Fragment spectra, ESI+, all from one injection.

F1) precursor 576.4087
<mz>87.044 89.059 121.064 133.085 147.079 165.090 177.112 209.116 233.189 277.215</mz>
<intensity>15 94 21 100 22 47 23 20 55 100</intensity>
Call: Composition C30H58NO9+; not identified further. Elutes at 9.6 min.

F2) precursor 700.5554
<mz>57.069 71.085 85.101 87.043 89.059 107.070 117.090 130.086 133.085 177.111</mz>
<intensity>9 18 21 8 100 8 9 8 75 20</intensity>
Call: Ion C36H78NO11+, likely [M+NH4]+ of C36H74O11; structure open. Likely class: Organooxygen compounds. Elutes at 11.3 min.
Candidates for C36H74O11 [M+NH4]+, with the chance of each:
- CCCCCCCCCCCCCCCCOCCOCCOCCOCCOCCOCCOCCOCCOCCOCCO (0.50)
- not listed (0.50)

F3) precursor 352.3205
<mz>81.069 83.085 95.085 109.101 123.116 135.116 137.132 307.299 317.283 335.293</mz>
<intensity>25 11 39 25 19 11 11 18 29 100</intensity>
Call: Composition C22H42NO2+; not identified further. Elutes at 10.5 min.

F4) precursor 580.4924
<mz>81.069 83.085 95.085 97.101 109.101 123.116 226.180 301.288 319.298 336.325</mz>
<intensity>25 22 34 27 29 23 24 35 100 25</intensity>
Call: Ion formula probably C35H66NO5+. Elutes at 10.9 min.

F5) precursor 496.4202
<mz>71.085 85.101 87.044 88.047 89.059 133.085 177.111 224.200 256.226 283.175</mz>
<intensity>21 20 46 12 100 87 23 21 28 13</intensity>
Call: Composition C26H58NO7+; not identified further. Likely class: Organooxygen compounds. Elutes at 10.9 min.

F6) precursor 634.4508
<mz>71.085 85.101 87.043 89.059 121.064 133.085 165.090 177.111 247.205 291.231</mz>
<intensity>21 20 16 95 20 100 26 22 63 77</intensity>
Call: Composition C33H64NO10+; not identified further. Likely class: Phenol ethers. Elutes at 9.9 min.

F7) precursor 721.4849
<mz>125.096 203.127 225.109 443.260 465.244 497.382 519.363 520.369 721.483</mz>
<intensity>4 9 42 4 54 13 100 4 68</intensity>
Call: Ion C39H70NaO10+, likely [M+Na]+ of C39H70O10; structure open. Likely class: Glycerolipids. Elutes at 12.7 min.
Candidates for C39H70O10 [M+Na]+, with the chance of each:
- CCCCCCCCCCCCCCCC(=O)OCC(COC(=O)CCCCCCCC(=O)OC)OC(=O)CCCCCCCC(=O)OC (in silico) (0.16)
- CCCCCCCCCCCCCCCC(=O)OC(COC(=O)CCCCCCCC(=O)OC)COC(=O)CCCCCCCC(=O)OC (in silico) (0.05)
- not listed (0.79)

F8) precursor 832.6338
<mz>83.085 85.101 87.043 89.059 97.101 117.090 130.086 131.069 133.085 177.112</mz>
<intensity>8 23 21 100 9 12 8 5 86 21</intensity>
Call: Ion C42H90NO14+, likely [M+NH4]+ of C42H86O14; structure open. Likely class: Organooxygen compounds. Elutes at 11.3 min.
Candidates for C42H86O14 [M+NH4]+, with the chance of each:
- CCCCCCCCCCCCCCCCOCCOCCOCCOCCOCCOCCOCCOCCOCCOCCOCCOCCOCCO (0.30)
- not listed (0.70)

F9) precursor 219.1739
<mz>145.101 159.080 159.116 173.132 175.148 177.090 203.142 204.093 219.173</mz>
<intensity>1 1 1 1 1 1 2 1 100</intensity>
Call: Composition C15H23O+; not identified further. Elutes at 9.8 min.

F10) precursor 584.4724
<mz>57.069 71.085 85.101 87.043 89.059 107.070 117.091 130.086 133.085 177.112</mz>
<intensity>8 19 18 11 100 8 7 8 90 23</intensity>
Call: Composition C30H66NO9+; not identified further. Likely class: Organooxygen compounds. Elutes at 10.8 min.

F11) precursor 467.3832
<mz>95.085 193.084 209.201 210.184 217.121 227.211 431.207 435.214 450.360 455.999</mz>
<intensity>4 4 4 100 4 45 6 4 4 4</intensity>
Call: Composition C27H51N2O4+; not identified further. Elutes at 9.7 min.

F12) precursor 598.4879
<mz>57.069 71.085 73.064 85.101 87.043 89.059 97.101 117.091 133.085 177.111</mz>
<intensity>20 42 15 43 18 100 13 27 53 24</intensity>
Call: Composition C31H68NO9+; not identified further. Likely class: Organooxygen compounds. Elutes at 11.0 min.

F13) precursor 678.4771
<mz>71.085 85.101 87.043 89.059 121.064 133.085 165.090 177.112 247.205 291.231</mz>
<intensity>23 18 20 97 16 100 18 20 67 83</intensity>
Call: Composition C35H68NO11+; not identified further. Likely class: Phenol ethers. Elutes at 9.9 min.

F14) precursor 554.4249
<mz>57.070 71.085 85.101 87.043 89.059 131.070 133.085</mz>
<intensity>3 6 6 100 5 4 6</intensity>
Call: Ion C28H60NO9+, likely [M+NH4]+ of C28H56O9; structure open. Elutes at 10.4 min.

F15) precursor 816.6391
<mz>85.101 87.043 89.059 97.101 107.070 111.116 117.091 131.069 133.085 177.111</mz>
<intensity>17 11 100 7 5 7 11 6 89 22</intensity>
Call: Ion C42H90NO13+, likely [M+NH4]+ of C42H86O13; structure open. Likely class: Organooxygen compounds. Elutes at 12.0 min.
Candidates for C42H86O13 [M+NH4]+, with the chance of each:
- CCCCCCCCCCCCCCCCCCOCCOCCOCCOCCOCCOCCOCCOCCOCCOCCOCCOCCO (0.30)
- not listed (0.70)

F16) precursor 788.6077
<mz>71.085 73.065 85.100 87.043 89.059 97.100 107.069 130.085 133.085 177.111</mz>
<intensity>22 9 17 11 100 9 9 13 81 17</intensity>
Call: Ion C40H86NO13+, likely [M+NH4]+ of C40H82O13; structure open. Likely class: Organooxygen compounds. Elutes at 11.3 min.
Candidates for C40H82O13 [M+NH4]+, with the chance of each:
- CCCCCCCCCCCCCCCCOCCOCCOCCOCCOCCOCCOCCOCCOCCOCCOCCOCCO (0.30)
- not listed (0.70)

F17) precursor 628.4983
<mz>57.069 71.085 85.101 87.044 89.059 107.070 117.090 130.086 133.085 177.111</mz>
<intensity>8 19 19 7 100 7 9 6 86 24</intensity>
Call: Composition C32H70NO10+; not identified further. Likely class: Organooxygen compounds. Elutes at 10.8 min.

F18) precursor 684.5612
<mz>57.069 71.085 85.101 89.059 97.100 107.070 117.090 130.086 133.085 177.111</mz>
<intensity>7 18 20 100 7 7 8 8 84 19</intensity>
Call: Composition C36H78NO10+; not identified further. Likely class: Organooxygen compounds. Elutes at 12.1 min.

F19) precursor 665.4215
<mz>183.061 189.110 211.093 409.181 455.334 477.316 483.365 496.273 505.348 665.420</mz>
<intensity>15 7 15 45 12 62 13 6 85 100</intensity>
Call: Ion C35H62NaO10+, likely [M+Na]+ of C35H62O10; structure open. Likely class: Glycerolipids. Elutes at 11.8 min.

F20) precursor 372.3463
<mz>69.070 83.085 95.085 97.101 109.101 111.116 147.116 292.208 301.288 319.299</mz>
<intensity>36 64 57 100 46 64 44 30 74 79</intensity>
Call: Ion C22H46NO3+, likely [M+NH4]+ of C22H42O3; structure open. Elutes at 9.7 min.
Candidates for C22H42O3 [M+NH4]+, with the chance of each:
- 9-oxodocosanoic acid, CCCCCCCCCCCCCC(=O)CCCCCCCC(=O)O (0.07)
- 3-hexyl-4-[(2R)-2-hydroxytridecyl]oxetan-2-one, CCCCCCCCCCCC(O)CC1OC(=O)C1CCCCCC (0.03)
- not listed (0.90)

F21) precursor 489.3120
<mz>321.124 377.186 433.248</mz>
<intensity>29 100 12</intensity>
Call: Ion C29H46O4P+, likely [M+H]+ of C29H45O4P; structure open. Elutes at 11.5 min.
Candidates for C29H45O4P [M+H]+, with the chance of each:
- bis(2,4-ditert-butylphenyl) methyl phosphate, COP(=O)(Oc1ccc(C(C)(C)C)cc1C(C)(C)C)Oc1ccc(C(C)(C)C)cc1C(C)(C)C (0.37)
- not listed (0.63)

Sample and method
Source given for the study: environmental samples
Acquired on: Q Exactive
Study design: Deep (>500 m) Pacific Ocean seawater samples from several sites were analysed for refractory dissolved organic matter by untargeted mass spectrometry. The design is descriptive across sampling sites, with blanks and standards as controls.
Setting: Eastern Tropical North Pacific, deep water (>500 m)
Material: deep seawater dissolved organic matter
Study: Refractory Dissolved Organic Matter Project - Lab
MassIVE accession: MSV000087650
